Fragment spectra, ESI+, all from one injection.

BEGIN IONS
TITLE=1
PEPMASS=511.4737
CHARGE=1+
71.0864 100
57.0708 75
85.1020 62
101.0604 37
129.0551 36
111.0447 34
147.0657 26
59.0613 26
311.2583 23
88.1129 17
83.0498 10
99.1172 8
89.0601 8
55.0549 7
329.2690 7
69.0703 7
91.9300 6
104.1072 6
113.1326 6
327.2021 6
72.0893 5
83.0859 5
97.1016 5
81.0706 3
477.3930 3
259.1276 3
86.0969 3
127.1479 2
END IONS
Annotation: The ion is C32H63O4+. Confidence 0.99. It comes off at 6.5 min.

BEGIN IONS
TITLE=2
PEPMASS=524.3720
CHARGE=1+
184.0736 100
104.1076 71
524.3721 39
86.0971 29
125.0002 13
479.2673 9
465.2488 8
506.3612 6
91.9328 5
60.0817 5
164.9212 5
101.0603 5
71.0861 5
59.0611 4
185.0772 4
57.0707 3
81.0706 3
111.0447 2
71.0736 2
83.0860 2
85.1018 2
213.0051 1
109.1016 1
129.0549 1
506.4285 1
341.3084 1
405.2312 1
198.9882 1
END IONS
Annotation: Fragments are those of a lysophosphatidylcholine. Mass fits LPC 18:0, C26H54NO7P, as [M+H]+. It comes off at 6.6 min.

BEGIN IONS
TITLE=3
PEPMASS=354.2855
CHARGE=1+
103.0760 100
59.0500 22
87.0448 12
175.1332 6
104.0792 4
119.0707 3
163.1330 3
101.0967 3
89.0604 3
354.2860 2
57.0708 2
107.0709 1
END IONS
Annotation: Likely formula C17H36O6 ([M+NH4]+, ion C17H40NO6+). Class: Organooxygen compounds. Confidence 0.95. It comes off at 6.5 min.
Possible structures for C17H36O6 [M+NH4]+ (probability): 42% CCCCOCCOCCOCOCCOCCOCCCC; 58% not listed

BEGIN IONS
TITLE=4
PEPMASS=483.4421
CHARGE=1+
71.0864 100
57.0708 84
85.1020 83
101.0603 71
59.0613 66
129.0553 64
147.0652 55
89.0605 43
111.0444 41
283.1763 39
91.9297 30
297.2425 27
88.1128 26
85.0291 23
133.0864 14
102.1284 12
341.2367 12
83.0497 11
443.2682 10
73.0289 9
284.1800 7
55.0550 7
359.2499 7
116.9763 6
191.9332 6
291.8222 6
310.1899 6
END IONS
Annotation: Likely formula C30H58O4 ([M+H]+, ion C30H59O4+). Confidence 0.95. It comes off at 6.5 min.
Possible structures for C30H58O4 [M+H]+ (probability): 24% bis(10-methylundecyl) hexanedioate, CC(C)CCCCCCCCCOC(=O)CCCCC(=O)OCCCCCCCCCC(C)C; 9% didodecyl hexanedioate, CCCCCCCCCCCCOC(=O)CCCCC(=O)OCCCCCCCCCCCC; 5% bis(2-ethyldecyl) hexanedioate, CCCCCCCCC(CC)COC(=O)CCCCC(=O)OCC(CC)CCCCCCCC; 4% bis(2-butyloctyl) hexanedioate, CCCCCCC(CCCC)COC(=O)CCCCC(=O)OCC(CCCC)CCCCCC; 58% not listed

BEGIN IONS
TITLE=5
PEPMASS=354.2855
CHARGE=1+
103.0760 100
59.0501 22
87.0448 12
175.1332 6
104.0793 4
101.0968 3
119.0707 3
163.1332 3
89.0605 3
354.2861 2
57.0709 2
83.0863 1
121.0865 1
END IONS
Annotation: Likely formula C17H36O6 ([M+NH4]+, ion C17H40NO6+). Confidence 0.95. It comes off at 6.7 min.
Possible structures for C17H36O6 [M+NH4]+ (probability): 42% CCCCOCCOCCOCOCCOCCOCCCC; 58% not listed

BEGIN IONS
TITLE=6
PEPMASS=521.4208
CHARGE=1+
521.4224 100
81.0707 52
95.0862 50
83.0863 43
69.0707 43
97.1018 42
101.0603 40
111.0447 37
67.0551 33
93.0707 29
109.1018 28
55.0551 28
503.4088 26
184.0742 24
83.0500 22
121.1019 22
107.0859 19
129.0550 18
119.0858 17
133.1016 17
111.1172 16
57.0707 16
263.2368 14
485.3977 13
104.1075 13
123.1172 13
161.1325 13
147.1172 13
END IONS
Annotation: Fragments: 101.0603 C5H9O2+, 97.1018 C7H13+, 95.0862 C7H11+, 83.0863 C6H11+, 81.0707 C6H9+, 69.0707 C5H9+. Best formula C32H56O5 as [M+H]+; not identified further. It comes off at 6.6 min.

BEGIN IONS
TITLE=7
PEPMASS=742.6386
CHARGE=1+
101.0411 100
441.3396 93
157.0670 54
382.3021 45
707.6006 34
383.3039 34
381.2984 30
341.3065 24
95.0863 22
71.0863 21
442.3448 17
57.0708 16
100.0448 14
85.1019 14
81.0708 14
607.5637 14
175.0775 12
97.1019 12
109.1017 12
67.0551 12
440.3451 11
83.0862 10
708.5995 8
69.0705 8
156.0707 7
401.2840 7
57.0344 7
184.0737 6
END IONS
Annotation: The ion is best explained as C47H84NO5+. It comes off at 6.6 min.

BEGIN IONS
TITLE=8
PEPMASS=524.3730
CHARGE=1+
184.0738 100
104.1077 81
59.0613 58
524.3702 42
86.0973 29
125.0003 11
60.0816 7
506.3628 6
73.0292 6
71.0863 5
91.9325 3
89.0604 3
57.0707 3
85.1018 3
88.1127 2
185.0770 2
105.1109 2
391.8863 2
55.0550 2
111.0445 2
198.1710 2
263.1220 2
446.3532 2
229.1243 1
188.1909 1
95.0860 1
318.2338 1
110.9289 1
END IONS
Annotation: Fragment formulas: 506.3628 C26H53NO6P+, 125.0003 C2H6O4P+, 104.1077 C5H14NO+, 86.0973 C5H12N+, 73.0292 C3H5O2+, 60.0816 C3H10N+. Lipid: LPC 18:0 (C26H54NO7P, [M+H]+). Branching and the place of the chain on the backbone are not determined. It comes off at 6.5 min.

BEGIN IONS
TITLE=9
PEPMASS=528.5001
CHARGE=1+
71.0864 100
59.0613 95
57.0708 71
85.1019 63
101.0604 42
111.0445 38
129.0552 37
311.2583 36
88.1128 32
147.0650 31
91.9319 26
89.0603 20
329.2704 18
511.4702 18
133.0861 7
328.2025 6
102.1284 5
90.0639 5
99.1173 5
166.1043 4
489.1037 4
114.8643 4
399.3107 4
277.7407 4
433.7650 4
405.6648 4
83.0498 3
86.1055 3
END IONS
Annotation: Main product ions: 129.0552 C6H9O3+, 111.0445 C6H7O2+, 101.0604 C5H9O2+, 85.1019 C6H13+, 71.0864 C5H11+, 57.0708 C4H9+. The ion is C32H66NO4+. Confidence 0.95. It comes off at 6.5 min.

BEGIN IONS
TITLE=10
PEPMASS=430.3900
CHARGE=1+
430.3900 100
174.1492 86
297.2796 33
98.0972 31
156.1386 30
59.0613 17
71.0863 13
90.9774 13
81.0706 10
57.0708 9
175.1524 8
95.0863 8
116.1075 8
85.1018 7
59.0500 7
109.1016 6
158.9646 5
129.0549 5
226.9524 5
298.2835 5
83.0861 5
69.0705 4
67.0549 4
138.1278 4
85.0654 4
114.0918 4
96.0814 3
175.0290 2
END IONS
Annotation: Likely formula C25H51NO4 ([M+H]+, ion C25H52NO4+). Confidence 0.96. It comes off at 6.6 min.
Possible structures for C25H51NO4 [M+H]+ (probability): 19% CCCCCCCCCCCCCCCC(=O)OC(C)CN(CC(C)O)CC(C)O (in silico); 81% not listed

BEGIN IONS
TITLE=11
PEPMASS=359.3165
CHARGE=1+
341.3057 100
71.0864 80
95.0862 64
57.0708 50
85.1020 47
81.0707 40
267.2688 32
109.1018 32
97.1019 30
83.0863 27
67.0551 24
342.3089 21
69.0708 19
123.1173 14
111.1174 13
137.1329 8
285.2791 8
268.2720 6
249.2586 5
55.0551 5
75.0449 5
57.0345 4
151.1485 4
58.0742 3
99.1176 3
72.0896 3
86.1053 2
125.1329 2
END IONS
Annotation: Assigned ions: 341.3057 C21H41O3+, 95.0862 C7H11+, 71.0864 C5H11+, 57.0708 C4H9+. C21H42O4, seen as [M+H]+: MG 18:0. The spectrum gives chain length, not branching or attachment site. It comes off at 6.6 min.

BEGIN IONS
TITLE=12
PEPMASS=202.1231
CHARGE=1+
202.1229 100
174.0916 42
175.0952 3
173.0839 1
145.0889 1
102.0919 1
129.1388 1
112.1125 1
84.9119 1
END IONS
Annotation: The ion is C13H16NO+. Confidence 1.00. It comes off at 6.5 min.

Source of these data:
Species: Homo sapiens
Instrument: Q-Exactive
Preparation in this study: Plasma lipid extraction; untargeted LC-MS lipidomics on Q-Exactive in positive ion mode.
Clinical group: normal control
Material: plasma
Method: positive mode LC-MS, Q-Exactive
Title: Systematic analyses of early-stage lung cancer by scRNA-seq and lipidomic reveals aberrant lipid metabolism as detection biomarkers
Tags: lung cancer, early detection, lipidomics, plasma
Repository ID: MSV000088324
